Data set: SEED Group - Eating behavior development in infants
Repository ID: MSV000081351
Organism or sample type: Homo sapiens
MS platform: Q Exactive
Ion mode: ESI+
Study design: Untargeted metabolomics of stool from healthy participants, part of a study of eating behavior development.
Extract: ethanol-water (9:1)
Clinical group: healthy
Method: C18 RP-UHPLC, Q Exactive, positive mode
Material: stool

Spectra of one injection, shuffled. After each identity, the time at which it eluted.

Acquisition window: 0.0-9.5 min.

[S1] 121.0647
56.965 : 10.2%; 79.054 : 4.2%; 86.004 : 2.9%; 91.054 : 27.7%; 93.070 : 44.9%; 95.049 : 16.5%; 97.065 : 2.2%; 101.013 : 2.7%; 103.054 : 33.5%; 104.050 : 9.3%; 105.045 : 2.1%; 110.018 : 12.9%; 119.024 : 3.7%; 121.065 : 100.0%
The ion is C8H9O+. Retention time: 23 s.
Peak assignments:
79.054 = C6H7+ (C2H2O lost)
91.054 = C7H7+ (CH2O lost)
93.070 = C7H9+ (CO lost)
95.049 = C6H7O+ (C2H2 lost)
103.054 = C8H7+ (H2O lost)
121.065 = C8H9O+ precursor

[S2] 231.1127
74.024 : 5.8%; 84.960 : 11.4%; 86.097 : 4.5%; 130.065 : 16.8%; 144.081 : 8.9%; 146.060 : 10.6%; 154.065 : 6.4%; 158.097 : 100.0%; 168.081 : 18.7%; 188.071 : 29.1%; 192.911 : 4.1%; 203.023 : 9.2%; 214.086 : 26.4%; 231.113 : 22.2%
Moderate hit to Tetrahydroharman-3-carboxylic acid, CC1NC(C(=O)O)Cc2c1[nH]c1ccccc21; C13H14N2O2 as [M+H]+. The formula is firmer than the structure. Class: Alkaloids and derivatives > Harmala alkaloids. Retention time: 104 s.
Peak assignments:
74.024 = C2H4NO2+
130.065 = C9H8N+
144.081 = C10H10N+ (C3H5NO2 lost)
146.060 = C9H8NO+ (C4H7NO lost)
154.065 = C11H8N+ (C2H7NO2 lost)
158.097 = C11H12N+ (C2H3NO2 lost)
168.081 = C12H10N+ (CH5NO2 lost)
188.071 = C11H10NO2+ (C2H5N lost)
214.086 = C13H12NO2+ (NH3 lost)
231.113 = C13H15N2O2+ precursor

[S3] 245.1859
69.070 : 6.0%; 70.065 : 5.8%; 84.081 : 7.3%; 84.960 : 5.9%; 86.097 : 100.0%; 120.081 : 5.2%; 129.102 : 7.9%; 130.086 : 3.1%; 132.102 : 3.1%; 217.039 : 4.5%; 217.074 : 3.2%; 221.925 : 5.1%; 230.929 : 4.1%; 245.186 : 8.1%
C12H24N2O3, [M+H]+: Leucylleucine or an isomer (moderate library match). CC(C)CC(N)C(O)=NC(CC(C)C)C(=O)O Ambiguous: H-Leu-Ile-OH (CCC(C)C(NC(=O)C(N)CC(C)C)C(=O)O) fits too. Retention time: 103 s.
Peak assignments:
70.065 = C4H8N+
84.081 = C5H10N+
86.097 = C5H12N+
120.081 = C8H10N+
129.102 = C6H13N2O+
132.102 = C6H14NO2+
245.186 = C12H25N2O3+ precursor

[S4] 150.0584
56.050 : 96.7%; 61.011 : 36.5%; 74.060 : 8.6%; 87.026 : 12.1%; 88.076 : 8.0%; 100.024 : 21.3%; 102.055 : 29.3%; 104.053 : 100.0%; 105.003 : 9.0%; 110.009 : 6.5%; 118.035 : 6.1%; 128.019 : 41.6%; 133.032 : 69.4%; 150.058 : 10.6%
Methionine, C5H11NO2S, [M+H]+, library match (level 2). SMILES CSCCC(N)C(=O)O. Retention time: 18 s.
Peak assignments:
56.050 = C3H6N+ (C2H6O2S lost)
61.011 = C2H5S+ (C3H7NO2 lost)
74.060 = C3H8NO+ (C2H4OS lost)
87.026 = C4H7S+ (CH5NO2 lost)
102.055 = C4H8NO2+ (CH4S lost)
104.053 = C4H10NS+ (CH2O2 lost)
133.032 = C5H9O2S+ (NH3 lost)
150.058 = C5H12NO2S+ precursor

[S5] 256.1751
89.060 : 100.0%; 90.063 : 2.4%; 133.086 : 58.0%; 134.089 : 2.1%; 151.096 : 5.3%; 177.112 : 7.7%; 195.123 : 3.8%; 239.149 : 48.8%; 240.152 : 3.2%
Level 3: C10H22O6 | [M+NH4]+ | pentaethylene glycol or isomer | OCCOCCOCCOCCOCCO. Retention time: 35 s.
Peak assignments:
89.060 = C4H9O2+
177.112 = C8H17O4+ (C2H9NO2 lost)

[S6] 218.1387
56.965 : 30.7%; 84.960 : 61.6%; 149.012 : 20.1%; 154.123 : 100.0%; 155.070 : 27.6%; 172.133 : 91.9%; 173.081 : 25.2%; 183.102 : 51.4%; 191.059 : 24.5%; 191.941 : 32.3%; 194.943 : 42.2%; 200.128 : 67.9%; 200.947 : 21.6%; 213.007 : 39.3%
The ion is C10H20NO4+. Retention time: 72 s.
Peak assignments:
154.123 = C9H16NO+ (CH2O2 + H2O lost)
155.070 = C8H11O3+ (C2H9NO lost)
172.133 = C9H18NO2+ (CH2O2 lost)
173.081 = C8H13O4+ (C2H7N lost)
183.102 = C10H15O3+ (H2O + NH3 lost)
200.128 = C10H18NO3+ (H2O lost)

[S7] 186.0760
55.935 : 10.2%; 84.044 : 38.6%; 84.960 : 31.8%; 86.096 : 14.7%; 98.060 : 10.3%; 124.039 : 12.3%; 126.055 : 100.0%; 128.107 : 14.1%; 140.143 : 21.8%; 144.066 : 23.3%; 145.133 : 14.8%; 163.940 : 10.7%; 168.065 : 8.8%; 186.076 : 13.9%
The ion is C8H12NO4+. Retention time: 8 s.
Possible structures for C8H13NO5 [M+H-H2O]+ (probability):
CC(=O)NC1C2OCC(O2)C(O)C1O: 0.17
something else: 0.83
Peak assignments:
84.044 = C4H6NO+
86.096 = C5H12N+ (C3O4 lost)
98.060 = C5H8NO+ (C3H4O3 lost)
124.039 = C6H6NO2+ (C2H6O2 lost)
126.055 = C6H8NO2+ (C2H4O2 lost)
144.066 = C6H10NO3+ (C2H2O lost)
168.065 = C8H10NO3+ (H2O lost)
186.076 = C8H12NO4+ precursor

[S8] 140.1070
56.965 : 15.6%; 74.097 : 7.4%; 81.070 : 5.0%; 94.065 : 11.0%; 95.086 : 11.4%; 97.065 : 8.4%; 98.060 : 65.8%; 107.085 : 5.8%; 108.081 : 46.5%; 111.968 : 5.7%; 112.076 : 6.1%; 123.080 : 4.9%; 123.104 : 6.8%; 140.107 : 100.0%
C8H14NO+; most likely C8H13NO as [M+H]+. No structure assigned. Retention time: 63 s.
Peak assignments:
74.097 = C4H12N+ (C4H2O lost)
81.070 = C6H9+ (C2H5NO lost)
94.065 = C6H8N+ (C2H6O lost)
95.086 = C7H11+ (CH3NO lost)
97.065 = C6H9O+ (C2H5N lost)
98.060 = C5H8NO+ (C3H6 lost)
108.081 = C7H10N+ (CH4O lost)
112.076 = C6H10NO+ (C2H4 lost)
123.080 = C8H11O+ (NH3 lost)
140.107 = C8H14NO+ precursor

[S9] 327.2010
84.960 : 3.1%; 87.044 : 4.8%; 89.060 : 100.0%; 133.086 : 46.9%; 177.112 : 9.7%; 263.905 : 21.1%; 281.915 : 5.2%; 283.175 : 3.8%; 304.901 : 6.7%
Best structure, with high confidence: heptaethylene glycol, OCCOCCOCCOCCOCCOCCOCCO (C14H30O8, [M+H]+). Class: Organooxygen compounds. Retention time: 4 s.
Possible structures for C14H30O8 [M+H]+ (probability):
heptaethylene glycol, OCCOCCOCCOCCOCCOCCOCCO: 0.96
something else: 0.04
Peak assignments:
87.044 = C4H7O2+
89.060 = C4H9O2+ from *CCOCCO
177.112 = C8H17O4+ from *CCOCCOCCOCCO

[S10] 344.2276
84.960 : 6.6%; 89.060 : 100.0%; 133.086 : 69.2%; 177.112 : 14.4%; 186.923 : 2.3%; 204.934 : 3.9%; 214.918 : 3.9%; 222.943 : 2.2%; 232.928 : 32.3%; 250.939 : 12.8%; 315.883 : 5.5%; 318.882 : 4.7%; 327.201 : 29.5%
Best structure, with high confidence: heptaethylene glycol, OCCOCCOCCOCCOCCOCCOCCO (C14H30O8, [M+NH4]+). Class: Organooxygen compounds. Retention time: 12 s.
Possible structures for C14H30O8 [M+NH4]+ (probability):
heptaethylene glycol, OCCOCCOCCOCCOCCOCCOCCO: 0.92
something else: 0.08
Peak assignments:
89.060 = C4H9O2+ from *CCOCCO
177.112 = C8H17O4+ from *CCOCCOCCOCCO
327.201 = C14H31O8+ (NH3 lost)

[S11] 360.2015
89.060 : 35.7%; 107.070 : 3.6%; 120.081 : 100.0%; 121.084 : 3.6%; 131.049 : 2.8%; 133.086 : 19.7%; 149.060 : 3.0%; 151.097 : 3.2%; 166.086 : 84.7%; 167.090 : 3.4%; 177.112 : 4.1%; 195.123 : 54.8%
Formula only (level 4): ion C17H30NO7+; adduct uncertain. Retention time: 28 s.
Peak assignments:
89.060 = C4H9O2+
166.086 = C9H12NO2+
177.112 = C8H17O4+
195.123 = C8H19O5+

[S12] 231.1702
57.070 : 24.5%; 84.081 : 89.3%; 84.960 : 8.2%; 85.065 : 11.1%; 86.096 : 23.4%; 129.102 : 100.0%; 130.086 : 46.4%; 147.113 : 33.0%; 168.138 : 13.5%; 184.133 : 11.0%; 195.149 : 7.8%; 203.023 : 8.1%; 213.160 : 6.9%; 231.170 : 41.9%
C11H23N2O3+; most likely C11H22N2O3 as [M+H]+. No structure assigned. Retention time: 37 s.
Peak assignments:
57.070 = C4H9+
84.081 = C5H10N+
85.065 = C5H9O+
86.096 = C5H12N+
129.102 = C6H13N2O+
130.086 = C6H12NO2+
147.113 = C6H15N2O2+ (C5H8O lost)
168.138 = C10H18NO+ (CH5NO2 lost)
184.133 = C10H18NO2+ (CH5NO lost)
195.149 = C11H19N2O+ (2 H2O lost)
213.160 = C11H21N2O2+ (H2O lost)
231.170 = C11H23N2O3+ precursor

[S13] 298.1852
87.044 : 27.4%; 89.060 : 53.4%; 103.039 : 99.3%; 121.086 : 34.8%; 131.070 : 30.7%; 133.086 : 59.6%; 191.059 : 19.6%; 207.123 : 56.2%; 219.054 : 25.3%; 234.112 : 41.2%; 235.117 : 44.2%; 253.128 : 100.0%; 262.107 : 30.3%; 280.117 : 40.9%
C12H28NO7+; most likely C12H24O7 as [M+NH4]+. No structure assigned. Class: Carboxylic acids and derivatives. Retention time: 34 s.
Possible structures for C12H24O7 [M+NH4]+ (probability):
CCOC(=O)COCCOCCOCCOCCO: 0.48
something else: 0.52
Peak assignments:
87.044 = C4H7O2+
89.060 = C4H9O2+
103.039 = C4H7O3+
121.086 = C5H13O3+
131.070 = C6H11O3+
207.123 = C9H19O5+ (C3H9NO2 lost)
235.117 = C10H19O6+ (C2H9NO lost)
253.128 = C10H21O7+ (C2H7N lost)

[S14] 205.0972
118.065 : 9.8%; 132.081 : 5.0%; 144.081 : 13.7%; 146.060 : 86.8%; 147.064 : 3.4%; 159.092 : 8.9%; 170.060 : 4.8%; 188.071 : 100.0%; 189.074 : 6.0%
Tryptophan, C11H12N2O2, [M+H]+, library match (level 2). SMILES NC(Cc1c[nH]c2ccccc12)C(=O)O Alternative with the same formula: O=C(O)CNCc1c[nH]c2ccccc12. Retention time: 47 s.
Peak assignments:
118.065 = C8H8N+ (C3H5NO2 lost)
132.081 = C9H10N+ (C2H3NO2 lost)
144.081 = C10H10N+ (CH3NO2 lost)
146.060 = C9H8NO+ (C2H5NO lost)
159.092 = C10H11N2+ (CH2O2 lost)
170.060 = C11H8NO+ (H2O + NH3 lost)
188.071 = C11H10NO2+ (NH3 lost)

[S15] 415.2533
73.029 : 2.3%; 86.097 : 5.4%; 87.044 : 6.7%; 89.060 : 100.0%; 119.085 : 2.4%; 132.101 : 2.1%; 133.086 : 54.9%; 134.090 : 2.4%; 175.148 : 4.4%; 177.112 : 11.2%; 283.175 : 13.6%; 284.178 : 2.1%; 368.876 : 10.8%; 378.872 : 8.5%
Formula C18H38O10, ion [M+H]+. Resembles Nonaethylene glycol (OCCOCCOCCOCCOCCOCCOCCOCCOCCO) but not peak for peak; possibly an isomer. Belongs to Organooxygen compounds. Retention time: 94 s.
Peak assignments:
87.044 = C4H7O2+
89.060 = C4H9O2+
177.112 = C8H17O4+
283.175 = C12H27O7+

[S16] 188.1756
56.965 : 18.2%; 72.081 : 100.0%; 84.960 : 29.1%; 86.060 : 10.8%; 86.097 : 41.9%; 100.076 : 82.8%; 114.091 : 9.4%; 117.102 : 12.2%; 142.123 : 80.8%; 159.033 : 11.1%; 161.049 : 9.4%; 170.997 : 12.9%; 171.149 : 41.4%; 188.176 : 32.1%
Level 3: C9H21N3O | [M+H]+ | N1-Acetylspermidine or isomer | C(CN)CCNCCCNC(C)=O. Retention time: 27 s.
Peak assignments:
72.081 = C4H10N+
86.097 = C5H12N+
100.076 = C5H10NO+ (C4H12N2 lost)
114.091 = C6H12NO+ (C3H10N2 lost)
117.102 = C5H13N2O+ (C4H9N lost)
142.123 = C8H16NO+ (CH6N2 lost)
171.149 = C9H19N2O+ (NH3 lost)
188.176 = C9H22N3O+ precursor

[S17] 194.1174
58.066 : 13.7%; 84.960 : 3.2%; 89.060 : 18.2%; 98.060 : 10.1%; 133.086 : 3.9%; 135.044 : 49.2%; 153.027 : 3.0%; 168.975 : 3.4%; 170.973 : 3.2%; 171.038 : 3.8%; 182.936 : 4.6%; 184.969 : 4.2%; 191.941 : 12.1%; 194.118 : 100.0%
The ion is C11H16NO2+. Retention time: 6 s.
Possible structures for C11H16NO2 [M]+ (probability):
(4-carboxyphenyl)methyl-trimethylazanium, C[N+](C)(C)Cc1ccc(C(=O)O)cc1: 0.27
something else: 0.73
Peak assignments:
58.066 = C3H8N+
98.060 = C5H8NO+ (C6H8O lost)
135.044 = C8H7O2+ (C3H9N lost)
194.118 = C11H16NO2+ precursor

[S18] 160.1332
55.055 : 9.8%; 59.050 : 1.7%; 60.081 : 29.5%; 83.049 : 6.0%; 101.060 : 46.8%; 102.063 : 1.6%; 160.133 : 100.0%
The ion is C8H18NO2+. Retention time: 15 s.
Peak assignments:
55.055 = C4H7+
60.081 = C3H10N+
83.049 = C5H7O+ (C3H11NO lost)
101.060 = C5H9O2+ (C3H9N lost)
160.133 = C8H18NO2+ precursor

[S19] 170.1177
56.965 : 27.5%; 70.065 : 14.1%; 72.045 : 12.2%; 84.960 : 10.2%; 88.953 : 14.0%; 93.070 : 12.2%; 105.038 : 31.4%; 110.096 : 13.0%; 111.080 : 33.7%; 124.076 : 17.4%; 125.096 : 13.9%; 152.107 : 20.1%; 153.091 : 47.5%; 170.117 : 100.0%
The ion is C9H16NO2+. Retention time: 34 s.
Peak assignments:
70.065 = C4H8N+
72.045 = C3H6NO+ (C6H10O lost)
93.070 = C7H9+ (C2H7NO2 lost)
110.096 = C7H12N+ (C2H4O2 lost)
111.080 = C7H11O+ (C2H5NO lost)
124.076 = C7H10NO+ (C2H6O lost)
125.096 = C8H13O+ (CH3NO lost)
152.107 = C9H14NO+ (H2O lost)
153.091 = C9H13O2+ (NH3 lost)
170.117 = C9H16NO2+ precursor
